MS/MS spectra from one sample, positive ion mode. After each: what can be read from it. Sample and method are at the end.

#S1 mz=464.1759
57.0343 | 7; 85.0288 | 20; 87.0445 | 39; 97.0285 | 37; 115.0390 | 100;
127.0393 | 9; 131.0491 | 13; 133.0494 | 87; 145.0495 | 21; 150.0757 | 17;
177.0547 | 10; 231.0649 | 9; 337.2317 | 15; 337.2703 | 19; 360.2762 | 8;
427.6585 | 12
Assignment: Ion C19H30NO12+, likely [M+NH4]+ of C19H26O12; structure open. Class: Organooxygen compounds. Estimated probability 0.97. RT = 3.0 min.
Fragment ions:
231.0649 C13H11O4+
177.0547 C10H9O3+
150.0757 C5H12NO4+
145.0495 C6H9O4+
133.0494 C5H9O4+
131.0491 C9H7O+
127.0393 C6H7O3+
115.0390 C5H7O3+
97.0285 C5H5O2+
87.0445 C4H7O2+
85.0288 C4H5O2+
57.0343 C3H5O+

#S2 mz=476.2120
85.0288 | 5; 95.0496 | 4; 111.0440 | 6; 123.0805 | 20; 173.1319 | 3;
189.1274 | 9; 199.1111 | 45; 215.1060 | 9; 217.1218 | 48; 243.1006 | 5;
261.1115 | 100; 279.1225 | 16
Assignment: Ion C21H34NO11+, likely [M+NH4]+ of C21H30O11; structure open. Estimated probability 0.99. RT = 3.5 min.
Fragment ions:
279.1225 C15H19O5+
261.1115 C15H17O4+
243.1006 C15H15O3+
217.1218 C14H17O2+
215.1060 C14H15O2+
199.1111 C14H15O+
189.1274 C13H17O+
123.0805 C8H11O+
111.0440 C6H7O2+
85.0288 C4H5O2+
Possible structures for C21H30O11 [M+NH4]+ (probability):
CC(C=CC1(O)C2(C)CC(OC3OC(CO)C(O)C(O)C3O)CC1(C)C(=O)O2)=CC(=O)O: 15%
CC(C=CC1(O)C2(C)CC(OCC3OC(O)C(O)C(O)C3O)CC1(C)C(=O)O2)=CC(=O)O: 10%
CC1C(OC2OC(CO)C(O)C(O)C2O)CCC2(C)C(O)c3ccoc3C(O)(C(=O)O)C12: 6%
other: 69%

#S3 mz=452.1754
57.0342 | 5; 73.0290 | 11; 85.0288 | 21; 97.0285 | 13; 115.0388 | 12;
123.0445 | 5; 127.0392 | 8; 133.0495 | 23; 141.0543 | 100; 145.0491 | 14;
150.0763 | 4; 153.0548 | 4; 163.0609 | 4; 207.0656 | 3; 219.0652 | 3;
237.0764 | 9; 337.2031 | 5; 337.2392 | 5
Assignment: Ion C18H30NO12+, likely [M+NH4]+ of C18H26O12; structure open. Estimated probability 0.98. RT = 3.5 min.
Fragment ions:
237.0764 C12H13O5+
153.0548 C8H9O3+
145.0491 C6H9O4+
141.0543 C7H9O3+
133.0495 C5H9O4+
127.0392 C6H7O3+
123.0445 C7H7O2+
115.0388 C5H7O3+
97.0285 C5H5O2+
85.0288 C4H5O2+
73.0290 C3H5O2+
57.0342 C3H5O+
Possible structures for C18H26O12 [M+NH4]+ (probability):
COc1cc(OC2OC(COC3OCC(O)C(O)C3O)C(O)C(O)C2O)ccc1O: 4%
Capparoside a, COc1cc(O)ccc1OC1OC(COC2OCC(O)C(O)C2O)C(O)C(O)C1O: 4%
COc1cc(OC2OC(COC3OC(CO)C(O)C3O)C(O)C(O)C2O)ccc1O: 4%
other: 88%

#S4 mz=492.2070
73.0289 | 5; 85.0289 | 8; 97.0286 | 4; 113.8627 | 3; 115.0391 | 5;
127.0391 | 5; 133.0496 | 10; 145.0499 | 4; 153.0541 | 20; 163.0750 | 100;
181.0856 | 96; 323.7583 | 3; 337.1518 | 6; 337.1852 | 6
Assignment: Ion C21H34NO12+, likely [M+NH4]+ of C21H30O12; structure open. Estimated probability 0.99. RT = 3.7 min.
Fragment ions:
337.1852 C15H29O8+
181.0856 C10H13O3+
163.0750 C10H11O2+
153.0541 C8H9O3+
133.0496 C5H9O4+
127.0391 C6H7O3+
115.0391 C5H7O3+
85.0289 C4H5O2+
73.0289 C3H5O2+

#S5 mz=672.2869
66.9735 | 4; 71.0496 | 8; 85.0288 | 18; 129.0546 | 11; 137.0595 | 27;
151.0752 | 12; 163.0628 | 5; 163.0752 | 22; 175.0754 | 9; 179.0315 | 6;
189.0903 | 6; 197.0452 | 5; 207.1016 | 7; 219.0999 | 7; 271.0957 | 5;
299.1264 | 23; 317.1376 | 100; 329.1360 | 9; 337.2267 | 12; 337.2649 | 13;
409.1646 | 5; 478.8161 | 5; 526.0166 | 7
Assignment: Ion C31H46NO15+, likely [M+NH4]+ of C31H42O15; structure open. Class: 2-arylbenzofuran flavonoids. Estimated probability 0.92. RT = 3.8 min.
Fragment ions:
317.1376 C18H21O5+
271.0957 C16H15O4+
207.1016 C12H15O3+
197.0452 C9H9O5+
189.0903 C12H13O2+
175.0754 C11H11O2+
163.0752 C10H11O2+
151.0752 C9H11O2+
137.0595 C8H9O2+
129.0546 C6H9O3+
85.0288 C4H5O2+
71.0496 C4H7O+

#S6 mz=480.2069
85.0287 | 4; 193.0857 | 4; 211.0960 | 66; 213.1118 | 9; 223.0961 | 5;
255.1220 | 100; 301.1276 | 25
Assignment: Ion C20H34NO12+, likely [M+NH4]+ of C20H30O12; structure open. Estimated probability 0.99. RT = 3.8 min.
Fragment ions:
301.1276 C14H21O7+
255.1220 C13H19O5+
223.0961 C12H15O4+
213.1118 C11H17O4+
211.0960 C11H15O4+
193.0857 C11H13O3+

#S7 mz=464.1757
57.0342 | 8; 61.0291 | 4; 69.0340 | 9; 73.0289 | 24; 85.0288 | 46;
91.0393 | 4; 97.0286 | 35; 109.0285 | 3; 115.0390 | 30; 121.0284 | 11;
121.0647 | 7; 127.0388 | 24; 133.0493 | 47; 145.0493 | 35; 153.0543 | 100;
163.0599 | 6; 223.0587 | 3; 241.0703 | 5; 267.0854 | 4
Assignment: [M+NH4]+, C19H26O12, c1ccc(C(=O)OC)c(OC2OC(COC3OCC(O)C(O)C3O)C(O)C(O)C2O)c1, Gaultherin [level 2] A positional isomer or stereoisomer could give the same spectrum. Belongs to Organic oxygen compounds > Organooxygen compounds. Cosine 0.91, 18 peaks. RT = 4.0 min.
Fragment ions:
241.0703 C11H13O6+
163.0599 C6H11O5+
153.0543 C8H9O3+
145.0493 C6H9O4+
133.0493 C5H9O4+
127.0388 C6H7O3+
121.0284 C7H5O2+
115.0390 C5H7O3+
109.0285 C6H5O2+
97.0286 C5H5O2+
91.0393 C3H7O3+
85.0288 C4H5O2+
73.0289 C3H5O2+
69.0340 C4H5O+
61.0291 C2H5O2+
57.0342 C3H5O+

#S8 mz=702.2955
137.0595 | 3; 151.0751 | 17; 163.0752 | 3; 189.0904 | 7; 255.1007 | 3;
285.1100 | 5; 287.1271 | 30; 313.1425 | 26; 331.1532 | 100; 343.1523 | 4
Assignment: Ion C32H48NO16+, likely [M+NH4]+ of C32H44O16; structure open. Class: 2-arylbenzofuran flavonoids. Estimated probability 0.99. RT = 4.0 min.
Fragment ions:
331.1532 C19H23O5+
313.1425 C19H21O4+
287.1271 C17H19O4+
189.0904 C12H13O2+
151.0751 C9H11O2+

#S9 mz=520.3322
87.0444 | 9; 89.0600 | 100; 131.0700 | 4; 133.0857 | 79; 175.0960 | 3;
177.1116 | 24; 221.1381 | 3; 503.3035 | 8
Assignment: Neutral formula C22H46O12 ([M+NH4]+); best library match undecaethylene glycol, SMILES OCCOCCOCCOCCOCCOCCOCCOCCOCCOCCOCCO. A positional isomer or stereoisomer could give the same spectrum. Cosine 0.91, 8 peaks. RT = 4.1 min.
Fragment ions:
221.1381 C10H21O5+ (piece *CCOCCOCCOCCOCCO)
177.1116 C8H17O4+ (piece *CCOCCOCCOCCO)
175.0960 C8H15O4+
133.0857 C6H13O3+ (piece *CCOCCOCCO)
131.0700 C6H11O3+
89.0600 C4H9O2+ (piece *CCOCCO)
87.0444 C4H7O2+

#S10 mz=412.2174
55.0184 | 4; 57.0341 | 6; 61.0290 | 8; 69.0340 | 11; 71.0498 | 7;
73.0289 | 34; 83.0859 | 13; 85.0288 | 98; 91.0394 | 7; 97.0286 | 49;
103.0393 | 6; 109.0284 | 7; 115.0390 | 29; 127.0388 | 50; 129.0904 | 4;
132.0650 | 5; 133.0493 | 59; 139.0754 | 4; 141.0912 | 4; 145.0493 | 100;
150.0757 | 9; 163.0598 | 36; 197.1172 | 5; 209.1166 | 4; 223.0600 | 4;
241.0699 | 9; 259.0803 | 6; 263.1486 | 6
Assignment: C17H30O10, seen as [M+NH4]+. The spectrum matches 3-Hexenylvicianoside, CCC=CCCOC1OC(COC2OCC(O)C(O)C2O)C(O)C(O)C1O (MSI level 2). Isomers are not excluded. Compound class: Lipids and lipid-like molecules > Fatty Acyls. RT = 4.2 min.
Fragment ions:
263.1486 C12H23O6+
223.0600 C11H11O5+
209.1166 C12H17O3+
197.1172 C11H17O3+
163.0598 C6H11O5+
150.0757 C5H12NO4+
145.0493 C6H9O4+
141.0912 C8H13O2+
139.0754 C8H11O2+
133.0493 C5H9O4+
129.0904 C7H13O2+
127.0388 C6H7O3+
115.0390 C5H7O3+
109.0284 C6H5O2+
103.0393 C4H7O3+
97.0286 C5H5O2+
91.0394 C3H7O3+
85.0288 C4H5O2+
83.0859 C6H11+
73.0289 C3H5O2+
71.0498 C4H7O+
69.0340 C4H5O+
61.0290 C2H5O2+
57.0341 C3H5O+

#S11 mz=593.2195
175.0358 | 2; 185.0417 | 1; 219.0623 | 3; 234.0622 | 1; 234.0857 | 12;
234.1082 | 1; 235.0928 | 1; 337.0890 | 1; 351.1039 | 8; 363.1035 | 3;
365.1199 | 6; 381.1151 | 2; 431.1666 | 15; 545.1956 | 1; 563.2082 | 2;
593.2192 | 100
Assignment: Ion C27H38NaO13+, likely [M+Na]+ of C27H38O13; structure open. Class: Lignan glycosides. Estimated probability 0.99. RT = 4.2 min.
Fragment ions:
593.2192 C27H38NaO13+ (precursor)
563.2082 C26H36NaO12+ (CH2O lost)
431.1666 C21H28NaO8+
381.1151 C16H22NaO9+
365.1199 C16H22NaO8+
351.1039 C15H20NaO8+
337.0890 C14H18NaO8+
234.0857 C11H15NaO4+•
219.0623 C10H12NaO4+
175.0358 C8H8NaO3+
Possible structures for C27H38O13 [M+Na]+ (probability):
COc1cc(C(O)C(CO)Oc2c(OC)cc(CCCO)cc2OC)ccc1OC1OC(CO)C(O)C(O)C1O: 43%
other: 57%

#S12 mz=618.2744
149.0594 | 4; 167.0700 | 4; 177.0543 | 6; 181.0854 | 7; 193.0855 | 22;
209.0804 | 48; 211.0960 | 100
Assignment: Ion C28H44NO14+, likely [M+NH4]+ of C28H40O14; structure open. Class: Lignan glycosides. Estimated probability 1.00. RT = 4.2 min.
Fragment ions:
211.0960 C11H15O4+
209.0804 C11H13O4+
193.0855 C11H13O3+
181.0854 C10H13O3+
177.0543 C10H9O3+
Possible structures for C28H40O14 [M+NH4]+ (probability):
COc1cc(C(OC2OC(CO)C(O)C(O)C2O)C(CO)Oc2c(OC)cc(CCCO)cc2OC)cc(OC)c1O (in silico): 6%
COc1cc(CCCO)cc(OC)c1OC(CO)C(O)c1cc(OC)c(OC2OC(CO)C(O)C(O)C2O)c(OC)c1 (in silico): 4%
COc1cc(C(O)C(COC2OC(CO)C(O)C(O)C2O)Oc2c(OC)cc(CCCO)cc2OC)cc(OC)c1O (in silico): 3%
other: 87%

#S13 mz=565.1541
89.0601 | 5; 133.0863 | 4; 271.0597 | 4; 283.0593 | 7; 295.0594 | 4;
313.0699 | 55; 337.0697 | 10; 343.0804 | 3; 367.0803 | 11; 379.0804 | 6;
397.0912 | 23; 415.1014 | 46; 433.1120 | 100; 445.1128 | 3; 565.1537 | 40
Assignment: Ion C26H29O14+, likely [M+H]+ of C26H28O14; structure open. Estimated probability 1.00. RT = 4.2 min.
Fragment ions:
565.1537 C26H29O14+ (precursor)
433.1120 C21H21O10+
415.1014 C21H19O9+
397.0912 C21H17O8+
367.0803 C20H15O7+
337.0697 C19H13O6+
313.0699 C17H13O6+
283.0593 C16H11O5+
89.0601 C4H9O2+
Possible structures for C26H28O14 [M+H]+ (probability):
O=c1cc(-c2ccc(O)cc2)oc2c(C3OC(CO)C(O)C(O)C3OC3OCC(O)C(O)C3O)c(O)cc(O)c12: 34%
Isovitexin 2''-O-arabinoside, O=c1cc(-c2ccc(O)cc2)oc2cc(O)c(C3OC(CO)C(O)C(O)C3OC3OCC(O)C(O)C3O)c(O)c12: 13%
other: 53%

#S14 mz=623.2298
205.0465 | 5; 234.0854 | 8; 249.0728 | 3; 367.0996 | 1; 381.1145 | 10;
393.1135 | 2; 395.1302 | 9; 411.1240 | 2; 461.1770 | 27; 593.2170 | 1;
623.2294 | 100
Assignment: Ion C28H40NaO14+, likely [M+Na]+ of C28H40O14; structure open. Class: Lignan glycosides. Estimated probability 0.99. RT = 4.2 min.
Fragment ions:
623.2294 C28H40NaO14+ (precursor)
461.1770 C22H30NaO9+
395.1302 C17H24NaO9+
381.1145 C16H22NaO9+
249.0728 C11H14NaO5+
234.0854 C11H15NaO4+•
205.0465 C9H10NaO4+
Possible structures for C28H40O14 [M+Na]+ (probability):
COc1cc(CCCO)cc(OC)c1OC(CO)C(O)c1cc(OC)c(OC2OC(CO)C(O)C(O)C2O)c(OC)c1 (in silico): 16%
other: 84%

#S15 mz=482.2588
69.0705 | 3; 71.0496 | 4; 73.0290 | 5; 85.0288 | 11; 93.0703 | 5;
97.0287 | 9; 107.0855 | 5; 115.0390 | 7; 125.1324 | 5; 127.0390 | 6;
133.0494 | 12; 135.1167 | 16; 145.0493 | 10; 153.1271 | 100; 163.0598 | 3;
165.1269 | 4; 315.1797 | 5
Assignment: Ion C21H40NO11+, likely [M+NH4]+ of C21H36O11; structure open. Estimated probability 0.95. RT = 4.3 min.
Fragment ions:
315.1797 C16H27O6+
165.1269 C11H17O+
153.1271 C10H17O+
145.0493 C6H9O4+
135.1167 C10H15+
133.0494 C5H9O4+
127.0390 C6H7O3+
125.1324 C9H17+
115.0390 C5H7O3+
107.0855 C8H11+
97.0287 C5H5O2+
93.0703 C7H9+
85.0288 C4H5O2+
73.0290 C3H5O2+
71.0496 C4H7O+
Possible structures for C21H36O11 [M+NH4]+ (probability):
C=CC1(C)CCC(C(C)(C)OC2OC(COC3OCC(O)(CO)C3O)C(O)C(O)C2O)O1: 13%
CC1(C)C2CCC(O)(COC3OC(COC4OCC(O)(CO)C4O)C(O)C(O)C3O)C1C2: 4%
CC1(C)OC2(C)CCC1CC2OC1OC(COC2OCC(O)(CO)C2O)C(O)C(O)C1O: 4%
Linalool oxide D 3-[apiosyl-(1->6)-glucoside], C=CC1(C)CCC(OC2OC(COC3OCC(O)(CO)C3O)C(O)C(O)C2O)C(C)(C)O1: 4%
other: 75%

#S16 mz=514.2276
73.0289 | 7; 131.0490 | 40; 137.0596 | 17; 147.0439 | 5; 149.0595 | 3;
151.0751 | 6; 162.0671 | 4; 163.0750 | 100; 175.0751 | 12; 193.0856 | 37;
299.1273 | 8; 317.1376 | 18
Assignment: Ion C24H36NO11+, likely [M+NH4]+ of C24H32O11; structure open. Estimated probability 0.99. RT = 4.3 min.
Fragment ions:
317.1376 C18H21O5+
193.0856 C11H13O3+
175.0751 C11H11O2+
163.0750 C10H11O2+
151.0751 C9H11O2+
147.0439 C9H7O2+
137.0596 C8H9O2+
131.0490 C9H7O+
73.0289 C3H5O2+

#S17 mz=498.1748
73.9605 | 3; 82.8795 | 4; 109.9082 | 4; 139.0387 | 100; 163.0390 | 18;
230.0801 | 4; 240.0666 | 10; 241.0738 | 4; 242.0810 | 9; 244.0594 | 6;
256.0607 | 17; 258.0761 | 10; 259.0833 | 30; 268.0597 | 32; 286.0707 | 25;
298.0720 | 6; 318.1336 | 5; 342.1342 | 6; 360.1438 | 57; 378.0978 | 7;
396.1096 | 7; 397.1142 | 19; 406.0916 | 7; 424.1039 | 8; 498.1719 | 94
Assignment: Unknown. RT = 4.3 min

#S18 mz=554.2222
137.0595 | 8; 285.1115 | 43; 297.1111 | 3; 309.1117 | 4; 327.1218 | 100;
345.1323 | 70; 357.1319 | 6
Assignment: Ion C26H36NO12+, likely [M+NH4]+ of C26H32O12; structure open. Class: 2-arylbenzofuran flavonoids. Estimated probability 1.00. RT = 4.5 min.
Fragment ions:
357.1319 C20H21O6+
345.1323 C19H21O6+
327.1218 C19H19O5+
285.1115 C17H17O4+
137.0595 C8H9O2+

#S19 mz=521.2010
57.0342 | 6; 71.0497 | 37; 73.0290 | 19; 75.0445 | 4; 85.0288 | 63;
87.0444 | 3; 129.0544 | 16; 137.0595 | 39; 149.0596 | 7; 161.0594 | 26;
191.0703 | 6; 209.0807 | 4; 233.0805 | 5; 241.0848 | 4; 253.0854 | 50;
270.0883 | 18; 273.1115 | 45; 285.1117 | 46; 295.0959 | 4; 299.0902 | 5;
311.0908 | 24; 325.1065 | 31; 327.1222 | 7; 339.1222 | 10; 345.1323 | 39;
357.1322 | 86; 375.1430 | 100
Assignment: Ion formula C26H33O11+; adduct and structure open. Estimated probability 0.98. RT = 4.5 min.
Fragment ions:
375.1430 C20H23O7+
357.1322 C20H21O6+
345.1323 C19H21O6+
339.1222 C20H19O5+
327.1222 C19H19O5+
325.1065 C19H17O5+
311.0908 C18H15O5+
299.0902 C17H15O5+
295.0959 C18H15O4+
285.1117 C17H17O4+
273.1115 C16H17O4+
270.0883 C16H14O4+•
253.0854 C16H13O3+
241.0848 C15H13O3+
233.0805 C13H13O4+
209.0807 C11H13O4+
191.0703 C11H11O3+
161.0594 C10H9O2+
149.0596 C9H9O2+
137.0595 C8H9O2+
129.0544 C6H9O3+
85.0288 C4H5O2+
75.0445 C3H7O2+
73.0290 C3H5O2+
71.0497 C4H7O+
57.0342 C3H5O+

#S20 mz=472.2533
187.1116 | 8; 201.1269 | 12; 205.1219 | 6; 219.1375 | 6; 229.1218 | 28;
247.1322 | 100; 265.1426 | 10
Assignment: Ion C23H38NO9+, likely [M+NH4]+ of C23H34O9; structure open. Class: Prenol lipids. Estimated probability 0.97. RT = 4.6 min.
Fragment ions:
265.1426 C15H21O4+
247.1322 C15H19O3+
229.1218 C15H17O2+
219.1375 C14H19O2+
205.1219 C13H17O2+
201.1269 C14H17O+
187.1116 C13H15O+

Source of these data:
Source: Illicium verum
Mass spectrometer: Orbitrap Fusion
Sample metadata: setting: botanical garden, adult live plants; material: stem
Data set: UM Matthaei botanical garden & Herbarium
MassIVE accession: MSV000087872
